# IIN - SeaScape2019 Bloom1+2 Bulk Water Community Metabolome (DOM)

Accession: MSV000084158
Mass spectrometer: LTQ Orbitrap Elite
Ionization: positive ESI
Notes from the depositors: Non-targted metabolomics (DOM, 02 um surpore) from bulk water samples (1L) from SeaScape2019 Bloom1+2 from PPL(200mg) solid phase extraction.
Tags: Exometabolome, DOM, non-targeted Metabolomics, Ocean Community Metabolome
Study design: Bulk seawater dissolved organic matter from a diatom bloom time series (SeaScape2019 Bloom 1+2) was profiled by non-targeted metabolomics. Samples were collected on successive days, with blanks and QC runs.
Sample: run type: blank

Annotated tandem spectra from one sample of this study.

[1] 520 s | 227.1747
227.1748|1000(C12H23N2O2+ (precursor))  209.1642|229(C12H21N2O+ (loss of H2O))  100.1116|141(C6H14N+)  114.0909|33(C6H12NO+)  221.9042|22  96.0805|22(C6H10N+)  90.9769|11  167.1084|9  199.1127|7
Annotation: C12H23N2O2+; most likely C12H22N2O2 as [M+H]+. No structure assigned.
Possible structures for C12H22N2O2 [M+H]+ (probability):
1,8-diazacyclotetradeca-7,14-diene-7,14-diol, OC1=NCCCCCC(O)=NCCCCC1 0.41
1,8-diazacyclotetradecane-2,7-dione, O=C1CCCCC(=O)NCCCCCCN1 0.11
6-(3,4,5,6-tetrahydro-2H-azepin-7-ylamino)hexanoic acid, O=C(O)CCCCCNC1=NCCCCC1 0.06
something else 0.42

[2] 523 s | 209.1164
209.1164|1000(C12H17O3+ (precursor))  191.1057|161(C12H15O2+ (loss of H2O))  153.0543|119(C8H9O3+ (loss of C4H8))  181.1073|93  163.1107|87(C11H15O+ (loss of CH2O2))  181.1217|82(C11H17O2+ (loss of CO))  149.0815|75  203.9376|75  163.0746|51(C10H11O2+ (loss of C2H6O))  149.0954|41(C10H13O+ (loss of C2H4O2))  163.0975|38  111.0433|34(C6H7O2+ (loss of C6H10O))  145.1008|33(C11H13+ (loss of CH2O2 + H2O))  96.0804|32  191.0693|31  167.0915|27  125.0590|25(C7H9O2+ (loss of C5H8O))  191.1418|25
Annotation: The ion is C12H17O3+.

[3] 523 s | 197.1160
197.1162|1000(C11H17O3+ (precursor))  179.1059|588(C11H15O2+ (loss of H2O))  135.1164|196(C10H15+ (loss of CH2O3))  161.0951|93(C11H13O+ (loss of 2 H2O))  133.1008|70(C10H13+ (loss of CH2O2 + H2O))  107.0850|69(C8H11+ (loss of C3H6O3))  138.0669|44  137.0963|44(C9H13O+ (loss of C2H4O2))  179.0710|40  137.0598|37(C8H9O2+ (loss of C3H8O))  151.0758|36  151.1116|35(C10H15O+ (loss of CH2O2))  155.1070|30  120.9812|28  119.0858|25(C9H11+ (loss of C2H6O3))  169.1346|19  107.1016|19  123.1175|19
Annotation: C11H16O3, [M+H]+: Loliolide or an isomer (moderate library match). CC1(C)CC(O)CC2(C)OC(=O)C=C12

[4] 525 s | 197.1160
197.1169|1000(C11H17O3+ (precursor))  179.1058|568(C11H15O2+ (loss of H2O))  135.1160|214(C10H15+ (loss of CH2O3))  161.0956|105(C11H13O+ (loss of 2 H2O))  107.0851|65(C8H11+ (loss of C3H6O3))  133.1009|60(C10H13+ (loss of CH2O2 + H2O))  151.0751|58(C9H11O2+ (loss of C2H6O))  151.1111|47(C10H15O+ (loss of CH2O2))  137.0595|45(C8H9O2+ (loss of C3H8O))  137.0954|44(C9H13O+ (loss of C2H4O2))  138.0661|37  123.0801|33(C8H11O+ (loss of C3H6O2))  179.0694|32  121.0640|29(C8H9O+ (loss of C3H8O2))  93.0695|25(C7H9+)  120.9800|25  80.9476|19  83.0017|18
Annotation: C11H16O3, [M+H]+: Loliolide or an isomer (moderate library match). CC1(C)CC(O)CC2(C)OC(=O)C=C12

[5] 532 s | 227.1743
227.1746|1000(C12H23N2O2+ (precursor))  209.1642|205(C12H21N2O+ (loss of H2O))  100.1115|128(C6H14N+)  221.9038|23  114.0909|21(C6H12NO+)  96.0804|15(C6H10N+)  199.1094|7
Annotation: C12H23N2O2+; most likely C12H22N2O2 as [M+H]+. No structure assigned.
Possible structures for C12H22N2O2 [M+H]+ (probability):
1,8-diazacyclotetradeca-7,14-diene-7,14-diol, OC1=NCCCCCC(O)=NCCCCC1 0.41
1,8-diazacyclotetradecane-2,7-dione, O=C1CCCCC(=O)NCCCCCCN1 0.11
6-(3,4,5,6-tetrahydro-2H-azepin-7-ylamino)hexanoic acid, O=C(O)CCCCCNC1=NCCCCC1 0.06
something else 0.42

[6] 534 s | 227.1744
227.1745|1000(C12H23N2O2+ (precursor))  209.1641|207(C12H21N2O+ (loss of H2O))  100.1115|134(C6H14N+)  114.0908|33(C6H12NO+)  96.0803|23(C6H10N+)  221.9034|17  199.1101|10  185.1308|6  90.9763|6
Annotation: C12H23N2O2+; most likely C12H22N2O2 as [M+H]+. No structure assigned.
Possible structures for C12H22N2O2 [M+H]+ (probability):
1,8-diazacyclotetradeca-7,14-diene-7,14-diol, OC1=NCCCCCC(O)=NCCCCC1 0.41
1,8-diazacyclotetradecane-2,7-dione, O=C1CCCCC(=O)NCCCCCCN1 0.11
6-(3,4,5,6-tetrahydro-2H-azepin-7-ylamino)hexanoic acid, O=C(O)CCCCCNC1=NCCCCC1 0.06
something else 0.42

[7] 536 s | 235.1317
235.1316|1000(C14H19O3+ (precursor))  179.0694|321(C10H11O3+ (loss of C4H8))  217.1210|189(C14H17O2+ (loss of H2O))  189.1264|89(C13H17O+ (loss of CH2O2))  175.1107|84(C12H15O+ (loss of C2H4O2))  217.0840|84  189.0911|56(C12H13O2+ (loss of C2H6O))  193.1214|56(C12H17O2+ (loss of C2H2O))  175.0751|56(C11H11O2+ (loss of C3H8O))  57.0698|51(C4H9+)  207.0538|40  149.0235|33(C8H5O3+ (loss of C6H14))  177.0907|32(C11H13O2+ (loss of C3H6O))  179.1059|31(C11H15O2+ (loss of C3H4O))  161.0596|31(C10H9O2+ (loss of C4H10O))  161.0958|30(C11H13O+ (loss of C3H6O2))  207.1371|29(C13H19O2+ (loss of CO))  126.9783|25
Annotation: C14H19O3+; most likely C14H18O3 as [M+H]+. No structure assigned.

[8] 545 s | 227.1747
227.1748|1000(C12H23N2O2+ (precursor))  209.1643|221(C12H21N2O+ (loss of H2O))  100.1116|123(C6H14N+)  114.0908|28(C6H12NO+)  96.0802|20(C6H10N+)  221.9049|13  167.0697|7
Annotation: The ion is C12H23N2O2+.

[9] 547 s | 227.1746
227.1746|1000(C12H23N2O2+ (precursor))  209.1641|236(C12H21N2O+ (loss of H2O))  100.1115|136(C6H14N+)  114.0906|22(C6H12NO+)  96.0803|21(C6H10N+)  221.9055|13  209.0950|8
Annotation: The ion is C12H23N2O2+.

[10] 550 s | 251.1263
251.1258|1000(C14H19O4+ (precursor))  177.1267|343(C12H17O+ (loss of C2H2O3))  205.1214|337(C13H17O2+ (loss of CH2O2))  195.0646|240(C10H11O4+ (loss of C4H8))  233.1156|86(C14H17O3+ (loss of H2O))  191.1051|84(C12H15O2+ (loss of C2H4O2))  149.0589|82(C9H9O2+)  125.0591|55(C7H9O2+)  57.0696|55(C4H9+)  159.1161|50(C12H15+ (loss of C2H4O4))  193.0483|50(C10H9O4+ (loss of C4H10))  187.1111|45(C13H15O+ (loss of CH2O2 + H2O))  59.0489|43(C3H7O+)  97.0638|42(C6H9O+)  81.0694|41(C6H9+)  177.0896|40(C11H13O2+ (loss of C3H6O2))  233.1526|40  149.0227|28(C8H5O3+)
Annotation: C14H19O4+; most likely C14H18O4 as [M+H]+. No structure assigned.

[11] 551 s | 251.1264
251.1259|1000(C14H19O4+ (precursor))  177.1266|496(C12H17O+ (loss of C2H2O3))  205.1216|391(C13H17O2+ (loss of CH2O2))  195.0646|340(C10H11O4+ (loss of C4H8))  233.1153|154(C14H17O3+ (loss of H2O))  159.1159|120(C12H15+ (loss of C2H4O4))  149.0589|110(C9H9O2+)  191.1056|103(C12H15O2+ (loss of C2H4O2))  59.0489|88(C3H7O+)  97.0643|86(C6H9O+)  193.0480|85(C10H9O4+ (loss of C4H10))  163.1109|83(C11H15O+ (loss of C3H4O3))  149.0218|75  57.0695|73(C4H9+)  223.1548|65  187.1104|58(C13H15O+ (loss of CH2O2 + H2O))  233.1521|56  206.0994|49
Annotation: C14H19O4+; most likely C14H18O4 as [M+H]+. No structure assigned.

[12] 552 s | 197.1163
197.1178|1000(C11H17O3+ (precursor))  179.1062|537(C11H15O2+ (loss of H2O))  135.1165|221(C10H15+ (loss of CH2O3))  161.0957|121(C11H13O+ (loss of 2 H2O))  133.1009|68(C10H13+ (loss of CH2O2 + H2O))  137.0960|60(C9H13O+ (loss of C2H4O2))  179.0707|57  151.1122|54  137.0600|52(C8H9O2+ (loss of C3H8O))  151.0758|46  107.0856|46(C8H11+ (loss of C3H6O3))  138.0669|35  93.0699|23(C7H9+)  109.1017|20(C8H13+ (loss of C3H4O3))  102.9697|19  53.9138|18
Annotation: C11H16O3, [M+H]+: Loliolide or an isomer (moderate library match). CC1(C)CC(O)CC2(C)OC(=O)C=C12

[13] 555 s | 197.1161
197.1163|1000(C11H17O3+ (precursor))  179.1061|540(C11H15O2+ (loss of H2O))  135.1164|231(C10H15+ (loss of CH2O3))  161.0957|106(C11H13O+ (loss of 2 H2O))  133.1007|61(C10H13+ (loss of CH2O2 + H2O))  151.1112|61(C10H15O+ (loss of CH2O2))  107.0848|59(C8H11+ (loss of C3H6O3))  179.0695|47  137.0953|46(C9H13O+ (loss of C2H4O2))  138.0655|37  93.0694|27(C7H9+)  151.0737|27  137.0596|27(C8H9O2+ (loss of C3H8O))  120.9802|19  136.0333|18  95.0486|18(C6H7O+)  167.8802|17  100.0182|17
Annotation: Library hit: Loliolide; C11H16O3; [M+H]+; CC1(C)CC(O)CC2(C)OC(=O)C=C12.

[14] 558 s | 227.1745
227.1747|1000(C12H23N2O2+ (precursor))  209.1642|228(C12H21N2O+ (loss of H2O))  100.1116|138(C6H14N+)  96.0802|25(C6H10N+)  114.0906|21(C6H12NO+)  221.9035|12  90.9759|9  199.1111|7
Annotation: C12H23N2O2+; most likely C12H22N2O2 as [M+H]+. No structure assigned.
Possible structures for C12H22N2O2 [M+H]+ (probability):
1,8-diazacyclotetradeca-7,14-diene-7,14-diol, OC1=NCCCCCC(O)=NCCCCC1 0.41
1,8-diazacyclotetradecane-2,7-dione, O=C1CCCCC(=O)NCCCCCCN1 0.11
6-(3,4,5,6-tetrahydro-2H-azepin-7-ylamino)hexanoic acid, O=C(O)CCCCCNC1=NCCCCC1 0.06
something else 0.42

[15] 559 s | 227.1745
227.1747|1000(C12H23N2O2+ (precursor))  209.1642|228(C12H21N2O+ (loss of H2O))  100.1116|118(C6H14N+)  114.0909|30(C6H12NO+)  96.0801|19(C6H10N+)  221.9048|16
Annotation: C12H23N2O2+; most likely C12H22N2O2 as [M+H]+. No structure assigned.
Possible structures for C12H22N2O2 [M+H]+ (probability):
1,8-diazacyclotetradeca-7,14-diene-7,14-diol, OC1=NCCCCCC(O)=NCCCCC1 0.41
1,8-diazacyclotetradecane-2,7-dione, O=C1CCCCC(=O)NCCCCCCN1 0.11
6-(3,4,5,6-tetrahydro-2H-azepin-7-ylamino)hexanoic acid, O=C(O)CCCCCNC1=NCCCCC1 0.06
something else 0.42

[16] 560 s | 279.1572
149.0228|1000(C8H5O3+)  279.1543|344  80.9475|244  251.0966|206  261.1494|171  219.1007|149(C13H15O3+ (loss of C3H8O))  237.9107|132  261.1103|120  219.1386|120  172.1932|78  134.1558|77  245.8870|76  127.9101|76  233.1173|75(C14H17O3+ (loss of C2H6O))  247.8996|75  93.1118|67  57.9614|66
Annotation: The ion is C16H23O4+.
Possible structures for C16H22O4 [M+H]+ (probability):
Octyl hydrogen phthalate, CCCCCCCCOC(=O)c1ccccc1C(=O)O 0.15
Diisobutyl phthalate, CC(C)COC(=O)c1ccccc1C(=O)OCC(C)C 0.04
Dibutyl phthalate, CCCCOC(=O)c1ccccc1C(=O)OCCCC 0.04
something else 0.77

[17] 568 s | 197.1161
197.1160|1000(C11H17O3+ (precursor))  179.1060|530(C11H15O2+ (loss of H2O))  135.1163|225(C10H15+ (loss of CH2O3))  161.0948|98(C11H13O+ (loss of 2 H2O))  151.1110|53(C10H15O+ (loss of CH2O2))  107.0847|52(C8H11+ (loss of C3H6O3))  133.1005|49(C10H13+ (loss of CH2O2 + H2O))  137.0956|49(C9H13O+ (loss of C2H4O2))  179.0689|43  138.0649|42  151.0744|40(C9H11O2+ (loss of C2H6O))  120.9799|38  169.1005|31  137.0593|24(C8H9O2+ (loss of C3H8O))  85.0646|21  75.9451|20  119.0845|19(C9H11+ (loss of C2H6O3))  79.0103|19
Annotation: [M+H]+ of C11H16O3. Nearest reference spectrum Loliolide, CC1(C)CC(O)CC2(C)OC(=O)C=C12; the fit is partial, so an isomer is as likely.

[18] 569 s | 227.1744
227.1747|1000(C12H23N2O2+ (precursor))  209.1641|226(C12H21N2O+ (loss of H2O))  100.1116|129(C6H14N+)  114.0910|28(C6H12NO+)  96.0803|19(C6H10N+)  221.9048|16
Annotation: C12H23N2O2+; most likely C12H22N2O2 as [M+H]+. No structure assigned.
Possible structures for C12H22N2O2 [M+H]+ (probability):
1,8-diazacyclotetradeca-7,14-diene-7,14-diol, OC1=NCCCCCC(O)=NCCCCC1 0.41
1,8-diazacyclotetradecane-2,7-dione, O=C1CCCCC(=O)NCCCCCCN1 0.11
6-(3,4,5,6-tetrahydro-2H-azepin-7-ylamino)hexanoic acid, O=C(O)CCCCCNC1=NCCCCC1 0.06
something else 0.42

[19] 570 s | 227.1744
227.1746|1000(C12H23N2O2+ (precursor))  209.1641|210(C12H21N2O+ (loss of H2O))  100.1115|127(C6H14N+)  114.0908|23(C6H12NO+)  96.0802|20(C6H10N+)  221.9041|16  191.1076|8  199.1118|8  90.9766|6
Annotation: C12H23N2O2+; most likely C12H22N2O2 as [M+H]+. No structure assigned.
Possible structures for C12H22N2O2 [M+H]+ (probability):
1,8-diazacyclotetradeca-7,14-diene-7,14-diol, OC1=NCCCCCC(O)=NCCCCC1 0.41
1,8-diazacyclotetradecane-2,7-dione, O=C1CCCCC(=O)NCCCCCCN1 0.11
6-(3,4,5,6-tetrahydro-2H-azepin-7-ylamino)hexanoic acid, O=C(O)CCCCCNC1=NCCCCC1 0.06
something else 0.42

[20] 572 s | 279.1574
149.0228|1000(C8H5O3+)  279.1594|154(C16H23O4+ (precursor))  233.1169|139(C14H17O3+ (loss of C2H6O))  80.9474|120  261.1113|119  251.0954|99  97.0353|95  261.1491|93(C16H21O3+ (loss of H2O))  233.1537|91(C15H21O2+ (loss of CH2O2))  243.1374|69(C16H19O2+ (loss of 2 H2O))  219.1360|68(C14H19O2+ (loss of C2H4O2))  95.0852|61(C7H11+)  192.9121|61  119.0328|57(C4H7O4+)
Annotation: C16H23O4+; most likely C16H22O4 as [M+H]+. No structure assigned.
